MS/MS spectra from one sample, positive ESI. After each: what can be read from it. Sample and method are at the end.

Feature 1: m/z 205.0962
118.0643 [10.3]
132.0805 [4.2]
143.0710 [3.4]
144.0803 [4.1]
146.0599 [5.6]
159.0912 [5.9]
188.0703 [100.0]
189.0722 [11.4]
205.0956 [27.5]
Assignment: [M+H]+ of C11H12N2O2: Tryptophan, NC(Cc1c[nH]c2ccccc12)C(=O)O. Likely class: Indoles and derivatives. Confidence 0.91. Observed at 39 s.
Ranked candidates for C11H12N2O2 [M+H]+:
Tryptophan, NC(Cc1c[nH]c2ccccc12)C(=O)O: 0.91
other: 0.09
Assigned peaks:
205.0956 = precursor
188.0703 = C11H10NO2+ loss of NH3
159.0912 = C10H11N2+ tryptophan immonium
146.0599 = C9H8NO+ loss of C2H5NO
144.0803 = C10H10N+ loss of CH3NO2
132.0805 = C9H10N+ loss of C2H3NO2
118.0643 = C8H8N+ loss of C3H5NO2

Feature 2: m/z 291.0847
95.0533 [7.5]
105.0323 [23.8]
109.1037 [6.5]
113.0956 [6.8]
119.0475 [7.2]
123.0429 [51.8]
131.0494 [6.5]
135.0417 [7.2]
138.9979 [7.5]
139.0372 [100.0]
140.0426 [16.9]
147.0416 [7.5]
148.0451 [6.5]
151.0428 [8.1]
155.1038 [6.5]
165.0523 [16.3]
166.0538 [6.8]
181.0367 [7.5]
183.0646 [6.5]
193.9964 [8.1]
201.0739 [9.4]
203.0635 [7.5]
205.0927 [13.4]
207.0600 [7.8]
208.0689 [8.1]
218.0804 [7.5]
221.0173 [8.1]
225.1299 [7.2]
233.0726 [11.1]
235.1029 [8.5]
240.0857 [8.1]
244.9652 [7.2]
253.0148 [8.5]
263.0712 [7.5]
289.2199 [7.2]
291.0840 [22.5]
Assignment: Ion formula C15H15O6+; adduct and structure open. Likely class: Flavonoids. Confidence 0.94. Observed at 106 s.
Ranked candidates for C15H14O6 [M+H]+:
epicatechin, Oc1cc(O)c2c(c1)OC(c1ccc(O)c(O)c1)C(O)C2: 0.26
Robinetinidol, Oc1ccc2c(c1)OC(c1cc(O)c(O)c(O)c1)C(O)C2: 0.05
3`,4,4`,5,7-Pentahydroxyflavan, Oc1cc(O)c2c(c1)OC(c1ccc(O)c(O)c1)CC2O: 0.05
2-(2,3-dihydroxyphenyl)-3,4-dihydro-2H-chromene-3,5,7-triol, Oc1cc(O)c2c(c1)OC(c1cccc(O)c1O)C(O)C2: 0.04
other: 0.60
Assigned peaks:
291.0840 = precursor
183.0646 = C9H11O4+
165.0523 = C9H9O3+
147.0416 = C9H7O2+
139.0372 = C7H7O3+
135.0417 = C8H7O2+
131.0494 = C9H7O+
123.0429 = C7H7O2+
119.0475 = C8H7O+
105.0323 = C7H5O+

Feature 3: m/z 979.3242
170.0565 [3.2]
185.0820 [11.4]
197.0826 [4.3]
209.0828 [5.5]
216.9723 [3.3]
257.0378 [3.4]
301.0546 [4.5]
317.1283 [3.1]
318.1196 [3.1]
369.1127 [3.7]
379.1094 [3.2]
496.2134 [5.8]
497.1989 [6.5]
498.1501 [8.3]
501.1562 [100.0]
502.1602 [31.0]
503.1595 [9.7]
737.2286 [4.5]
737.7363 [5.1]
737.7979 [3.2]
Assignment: Ion formula C40H60NaO26+; adduct and structure open. Confidence 0.97. Observed at 132 s.
Assigned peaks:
185.0820 = C9H13O4+

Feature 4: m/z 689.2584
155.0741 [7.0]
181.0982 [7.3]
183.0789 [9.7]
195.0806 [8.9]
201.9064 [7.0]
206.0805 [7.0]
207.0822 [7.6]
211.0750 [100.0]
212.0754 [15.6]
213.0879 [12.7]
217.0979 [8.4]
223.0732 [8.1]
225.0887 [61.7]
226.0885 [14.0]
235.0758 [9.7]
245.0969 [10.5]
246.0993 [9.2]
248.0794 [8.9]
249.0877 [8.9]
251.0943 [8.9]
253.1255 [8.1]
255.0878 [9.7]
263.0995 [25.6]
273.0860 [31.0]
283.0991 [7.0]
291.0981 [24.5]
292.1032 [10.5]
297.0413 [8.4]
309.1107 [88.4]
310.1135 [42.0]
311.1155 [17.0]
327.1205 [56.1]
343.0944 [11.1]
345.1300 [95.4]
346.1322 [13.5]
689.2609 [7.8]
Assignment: Ion formula C38H41O12+; adduct and structure open. Confidence 0.95. Observed at 159 s.
Assigned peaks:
689.2609 = precursor
345.1300 = C19H21O6+
343.0944 = C22H15O4+
327.1205 = C19H19O5+
309.1107 = C19H17O4+
297.0413 = C9H13O11+
291.0981 = C19H15O3+
283.0991 = C10H19O9+
255.0878 = C12H15O6+
253.1255 = C10H21O7+
249.0877 = C17H13O2+
245.0969 = C18H13O+
235.0758 = C16H11O2+
225.0887 = C15H13O2+
223.0732 = C15H11O2+
217.0979 = C17H13+
213.0879 = C14H13O2+
211.0750 = C14H11O2+
195.0806 = C14H11O+
183.0789 = C13H11O+
181.0982 = C14H13+

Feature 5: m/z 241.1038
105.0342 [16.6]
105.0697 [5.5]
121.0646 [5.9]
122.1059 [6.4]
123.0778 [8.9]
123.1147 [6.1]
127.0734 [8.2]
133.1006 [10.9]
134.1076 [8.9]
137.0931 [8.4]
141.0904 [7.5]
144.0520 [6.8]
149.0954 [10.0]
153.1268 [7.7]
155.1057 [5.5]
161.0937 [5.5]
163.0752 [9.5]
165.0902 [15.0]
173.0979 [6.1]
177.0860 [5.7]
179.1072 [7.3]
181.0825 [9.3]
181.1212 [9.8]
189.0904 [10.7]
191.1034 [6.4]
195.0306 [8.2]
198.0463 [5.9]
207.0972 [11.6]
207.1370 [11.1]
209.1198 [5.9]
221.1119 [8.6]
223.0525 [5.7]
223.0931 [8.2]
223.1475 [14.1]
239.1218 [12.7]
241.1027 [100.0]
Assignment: C10H18NaO5+; most likely C10H18O5 as [M+Na]+. No structure assigned. This ion alone may not settle the call. Confidence 0.92. Observed at 162 s.
Assigned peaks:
241.1027 = precursor
223.0931 = C10H16NaO4+ loss of H2O
181.0825 = C8H14NaO3+ loss of C2H4O2
177.0860 = C9H14NaO2+ loss of CH2O2 + H2O
165.0902 = C10H13O2+ loss of H5NaO3
163.0752 = C10H11O2+ loss of H7NaO3
161.0937 = C9H14NaO+ loss of CH4O4
155.1057 = C9H15O2+ loss of CH3NaO3
149.0954 = C10H13O+ loss of H5NaO4
141.0904 = C8H13O2+
137.0931 = C7H14NaO+
123.0778 = C6H12NaO+
121.0646 = C8H9O+
105.0697 = C8H9+
105.0342 = C7H5O+

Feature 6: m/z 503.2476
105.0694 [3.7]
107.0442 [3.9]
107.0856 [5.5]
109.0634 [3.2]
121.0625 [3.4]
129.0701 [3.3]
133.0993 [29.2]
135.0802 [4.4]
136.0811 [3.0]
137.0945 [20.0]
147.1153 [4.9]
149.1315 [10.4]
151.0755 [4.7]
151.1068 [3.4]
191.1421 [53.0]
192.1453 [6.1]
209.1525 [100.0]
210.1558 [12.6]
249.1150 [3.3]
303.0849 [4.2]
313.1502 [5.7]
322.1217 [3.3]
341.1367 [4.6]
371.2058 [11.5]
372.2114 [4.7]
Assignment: C24H39O11+; most likely C24H38O11 as [M+H]+. No structure assigned. Likely class: Fatty Acyls. Confidence 0.93. Observed at 170 s.
Ranked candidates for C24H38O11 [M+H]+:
CC1=C(C=CC(C)OC2OC(COC3OCC(O)C(O)C3O)C(O)C(O)C2O)C(C)(C)CC(=O)C1: 0.24
CC1=CC(=O)CC(C)(C)C1C=CC(C)OC1OC(COC2OC(CO)C(O)C2O)C(O)C(O)C1O: 0.07
CC1=C(C=CC(C)OC2OC(CO)C(O)C(O)C2OC2OCC(O)(CO)C2O)C(C)(C)CC(=O)C1: 0.05
3-Oxo-alpha-ionol 9-[apiosyl-(1->6)-glucoside], CC1=CC(=O)CC(C)(C)C1C=CC(C)OC1OC(COC2OCC(O)(CO)C2O)C(O)C(O)C1O: 0.03
other: 0.61
Assigned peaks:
371.2058 = C19H31O7+
313.1502 = C12H25O9+
209.1525 = C13H21O2+
191.1421 = C13H19O+
151.0755 = C9H11O2+
149.1315 = C11H17+
147.1153 = C11H15+
137.0945 = C9H13O+
135.0802 = C9H11O+
133.0993 = C10H13+
107.0856 = C8H11+

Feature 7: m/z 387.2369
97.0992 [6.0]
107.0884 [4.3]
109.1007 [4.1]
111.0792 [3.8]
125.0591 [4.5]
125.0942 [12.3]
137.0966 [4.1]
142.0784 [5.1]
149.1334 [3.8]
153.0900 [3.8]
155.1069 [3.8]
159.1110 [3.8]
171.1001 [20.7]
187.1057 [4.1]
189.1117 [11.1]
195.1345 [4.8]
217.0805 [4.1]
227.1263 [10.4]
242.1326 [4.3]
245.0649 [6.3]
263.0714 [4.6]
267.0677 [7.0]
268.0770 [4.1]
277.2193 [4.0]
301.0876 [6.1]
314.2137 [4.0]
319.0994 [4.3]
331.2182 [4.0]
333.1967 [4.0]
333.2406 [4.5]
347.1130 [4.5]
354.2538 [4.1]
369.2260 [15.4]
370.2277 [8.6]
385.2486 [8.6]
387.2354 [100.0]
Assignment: Ion formula C20H35O7+; adduct and structure open. This ion alone may not settle the call. Confidence 0.98. Observed at 247 s.
Assigned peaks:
387.2354 = precursor
369.2260 = C20H33O6+ loss of H2O
245.0649 = C10H13O7+
227.1263 = C12H19O4+
195.1345 = C12H19O2+
189.1117 = C9H17O4+
171.1001 = C9H15O3+
155.1069 = C9H15O2+
153.0900 = C9H13O2+
149.1334 = C11H17+
137.0966 = C9H13O+
125.0942 = C8H13O+
125.0591 = C7H9O2+
111.0792 = C7H11O+
109.1007 = C8H13+
97.0992 = C7H13+

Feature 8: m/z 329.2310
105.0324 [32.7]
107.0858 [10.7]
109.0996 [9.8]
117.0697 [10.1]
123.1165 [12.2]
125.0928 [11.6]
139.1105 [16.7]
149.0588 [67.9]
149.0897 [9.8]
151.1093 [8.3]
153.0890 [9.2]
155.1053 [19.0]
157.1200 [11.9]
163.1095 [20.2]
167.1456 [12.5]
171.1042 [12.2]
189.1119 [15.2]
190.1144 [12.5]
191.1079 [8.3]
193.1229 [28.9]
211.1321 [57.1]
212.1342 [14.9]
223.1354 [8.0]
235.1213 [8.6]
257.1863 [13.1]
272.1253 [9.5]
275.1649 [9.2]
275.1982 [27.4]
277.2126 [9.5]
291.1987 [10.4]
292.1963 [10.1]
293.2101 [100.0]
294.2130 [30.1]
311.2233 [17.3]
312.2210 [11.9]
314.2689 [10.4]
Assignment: Ion formula C18H33O5+; adduct and structure open. Confidence 0.98. Observed at 261 s.
Assigned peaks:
311.2233 = C18H31O4+ loss of H2O
293.2101 = C18H29O3+ loss of 2 H2O
275.1982 = C18H27O2+ loss of 3 H2O
257.1863 = C18H25O+ loss of H8O4
211.1321 = C12H19O3+
189.1119 = C9H17O4+
163.1095 = C11H15O+
157.1200 = C9H17O2+
155.1053 = C9H15O2+
153.0890 = C9H13O2+
151.1093 = C10H15O+
149.0588 = C9H9O2+
139.1105 = C9H15O+
123.1165 = C9H15+
117.0697 = C9H9+
109.0996 = C8H13+
107.0858 = C8H11+
105.0324 = C7H5O+

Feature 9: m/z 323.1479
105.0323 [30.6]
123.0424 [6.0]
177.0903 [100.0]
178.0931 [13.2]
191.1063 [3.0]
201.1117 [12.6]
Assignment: C17H23O6+; most likely C17H22O6 as [M+H]+. No structure assigned. Confidence 0.91. Observed at 284 s.
Assigned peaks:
201.1117 = C10H17O4+
177.0903 = C11H13O2+
123.0424 = C7H7O2+
105.0323 = C7H5O+

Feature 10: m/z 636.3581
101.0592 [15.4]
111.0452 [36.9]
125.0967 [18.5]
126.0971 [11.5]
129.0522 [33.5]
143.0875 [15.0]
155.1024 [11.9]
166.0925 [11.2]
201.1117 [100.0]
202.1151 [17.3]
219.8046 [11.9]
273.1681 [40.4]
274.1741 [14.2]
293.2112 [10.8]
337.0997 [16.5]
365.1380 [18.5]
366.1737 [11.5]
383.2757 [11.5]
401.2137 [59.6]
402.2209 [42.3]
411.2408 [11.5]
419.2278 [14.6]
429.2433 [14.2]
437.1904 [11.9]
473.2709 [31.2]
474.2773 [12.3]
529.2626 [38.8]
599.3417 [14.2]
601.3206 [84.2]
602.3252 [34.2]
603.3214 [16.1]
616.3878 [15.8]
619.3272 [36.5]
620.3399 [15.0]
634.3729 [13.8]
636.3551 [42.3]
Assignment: C30H54NO13+; most likely C30H50O13 as [M+NH4]+. No structure assigned. Confidence 0.93. Observed at 308 s.
Ranked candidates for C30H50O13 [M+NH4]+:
O=C(O)CCCCC(=O)OCCCCOC(=O)CCCCC(=O)OCCCCOC(=O)CCCCC(=O)OCCCCO (in silico): 0.10
other: 0.90
Assigned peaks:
636.3551 = precursor
619.3272 = C30H51O13+ loss of NH3
601.3206 = C30H49O12+ loss of H2O + NH3
474.2773 = C27H40NO6+
473.2709 = C24H41O9+
429.2433 = C22H37O8+
419.2278 = C20H35O9+
401.2137 = C20H33O8+
383.2757 = C22H39O5+
366.1737 = C15H28NO9+
365.1380 = C15H25O10+
293.2112 = C18H29O3+
273.1681 = C14H25O5+
201.1117 = C10H17O4+
129.0522 = C6H9O3+
125.0967 = C8H13O+
111.0452 = C6H7O2+
101.0592 = C5H9O2+

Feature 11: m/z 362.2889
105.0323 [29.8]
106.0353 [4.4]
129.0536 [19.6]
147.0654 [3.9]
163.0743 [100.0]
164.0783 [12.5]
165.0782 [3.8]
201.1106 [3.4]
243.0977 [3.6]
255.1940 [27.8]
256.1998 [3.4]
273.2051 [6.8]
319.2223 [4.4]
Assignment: C19H40NO5+; most likely C19H36O5 as [M+NH4]+. No structure assigned. Likely class: Fatty Acyls. Confidence 0.96. Observed at 379 s.
Assigned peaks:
273.2051 = C15H29O4+ loss of C4H11NO
163.0743 = C10H11O2+
129.0536 = C6H9O3+
105.0323 = C7H5O+

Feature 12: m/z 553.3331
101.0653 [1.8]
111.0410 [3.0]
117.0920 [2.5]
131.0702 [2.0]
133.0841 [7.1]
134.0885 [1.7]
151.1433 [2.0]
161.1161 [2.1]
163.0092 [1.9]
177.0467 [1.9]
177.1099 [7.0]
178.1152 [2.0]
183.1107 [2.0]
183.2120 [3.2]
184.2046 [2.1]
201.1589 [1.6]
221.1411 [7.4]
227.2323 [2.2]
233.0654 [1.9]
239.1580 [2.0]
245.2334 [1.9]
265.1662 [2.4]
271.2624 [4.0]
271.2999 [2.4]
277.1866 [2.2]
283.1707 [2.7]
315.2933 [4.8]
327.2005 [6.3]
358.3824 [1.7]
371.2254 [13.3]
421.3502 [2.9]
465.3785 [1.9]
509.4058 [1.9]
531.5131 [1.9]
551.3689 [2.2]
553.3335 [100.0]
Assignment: C28H50NaO9+; most likely C28H50O9 as [M+Na]+. No structure assigned. Likely class: Fatty Acyls. This ion alone may not settle the call. Confidence 0.91. Observed at 411 s.
Assigned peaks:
553.3335 = precursor
371.2254 = C16H35O9+
327.2005 = C14H31O8+
271.2999 = C18H39O+
271.2624 = C17H35O2+
265.1662 = C12H25O6+
239.1580 = C12H24NaO3+
233.0654 = C9H13O7+
177.1099 = C8H17O4+
161.1161 = C8H17O3+
133.0841 = C6H13O3+
131.0702 = C6H11O3+
117.0920 = C6H13O2+
111.0410 = C4H8NaO2+

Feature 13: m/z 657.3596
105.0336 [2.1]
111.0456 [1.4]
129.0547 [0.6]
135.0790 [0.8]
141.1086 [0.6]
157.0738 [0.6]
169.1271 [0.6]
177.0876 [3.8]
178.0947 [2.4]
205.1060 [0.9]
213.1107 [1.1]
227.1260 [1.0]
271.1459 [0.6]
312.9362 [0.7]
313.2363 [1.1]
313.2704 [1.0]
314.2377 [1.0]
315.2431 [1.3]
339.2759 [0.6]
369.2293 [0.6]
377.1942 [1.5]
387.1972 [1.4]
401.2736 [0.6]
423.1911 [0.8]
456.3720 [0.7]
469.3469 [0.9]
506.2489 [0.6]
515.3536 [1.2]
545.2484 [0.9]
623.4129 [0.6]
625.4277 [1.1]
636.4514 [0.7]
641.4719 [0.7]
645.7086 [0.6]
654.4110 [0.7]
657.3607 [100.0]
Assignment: C35H54NaO10+; most likely C35H54O10 as [M+Na]+. No structure assigned. Likely class: Benzene and substituted derivatives. This ion alone may not settle the call. Confidence 0.90. Observed at 480 s.
Assigned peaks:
657.3607 = precursor
369.2293 = C20H33O6+
313.2704 = C19H37O3+
205.1060 = C9H17O5+
177.0876 = C9H14NaO2+
129.0547 = C6H9O3+
105.0336 = C7H5O+

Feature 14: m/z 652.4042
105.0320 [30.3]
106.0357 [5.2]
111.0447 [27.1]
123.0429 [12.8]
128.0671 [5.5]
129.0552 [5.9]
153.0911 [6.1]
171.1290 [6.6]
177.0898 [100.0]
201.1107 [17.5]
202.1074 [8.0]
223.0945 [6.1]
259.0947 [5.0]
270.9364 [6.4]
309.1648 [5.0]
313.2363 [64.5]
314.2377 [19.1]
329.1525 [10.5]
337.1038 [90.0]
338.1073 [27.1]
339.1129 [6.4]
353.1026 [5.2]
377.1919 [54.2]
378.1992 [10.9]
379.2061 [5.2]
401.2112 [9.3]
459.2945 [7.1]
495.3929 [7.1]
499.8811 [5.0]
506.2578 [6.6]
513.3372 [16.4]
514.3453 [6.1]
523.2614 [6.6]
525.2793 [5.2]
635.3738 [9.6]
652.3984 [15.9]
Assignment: C35H58NO10+; most likely C35H54O10 as [M+NH4]+. No structure assigned. Likely class: Benzene and substituted derivatives. Confidence 0.94. Observed at 480 s.
Assigned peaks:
652.3984 = precursor
635.3738 = C35H55O10+ loss of NH3
514.3453 = C31H48NO5+
513.3372 = C28H49O8+
459.2945 = C24H43O8+
401.2112 = C20H33O8+
379.2061 = C21H31O6+
377.1919 = C21H29O6+
337.1038 = C20H17O5+
329.1525 = C23H21O2+
313.2363 = C18H33O4+
259.0947 = C15H15O4+
223.0945 = C12H15O4+
202.1074 = C9H16NO4+
201.1107 = C10H17O4+
177.0898 = C11H13O2+
153.0911 = C9H13O2+
129.0552 = C6H9O3+
123.0429 = C7H7O2+
111.0447 = C6H7O2+
105.0320 = C7H5O+

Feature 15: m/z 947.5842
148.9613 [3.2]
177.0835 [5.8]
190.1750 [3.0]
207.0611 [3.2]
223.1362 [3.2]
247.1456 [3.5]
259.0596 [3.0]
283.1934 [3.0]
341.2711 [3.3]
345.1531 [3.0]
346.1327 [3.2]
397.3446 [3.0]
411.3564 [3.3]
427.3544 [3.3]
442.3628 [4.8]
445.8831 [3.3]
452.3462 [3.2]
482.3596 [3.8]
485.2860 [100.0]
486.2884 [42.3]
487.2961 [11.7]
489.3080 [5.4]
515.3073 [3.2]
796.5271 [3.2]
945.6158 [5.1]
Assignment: Ion formula C54H84NaO12+; adduct and structure open. Confidence 0.91. Observed at 482 s.

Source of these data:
Organism or sample type: Homo sapiens
Acquired on: maXis
Sample: material: skin swab
Dataset: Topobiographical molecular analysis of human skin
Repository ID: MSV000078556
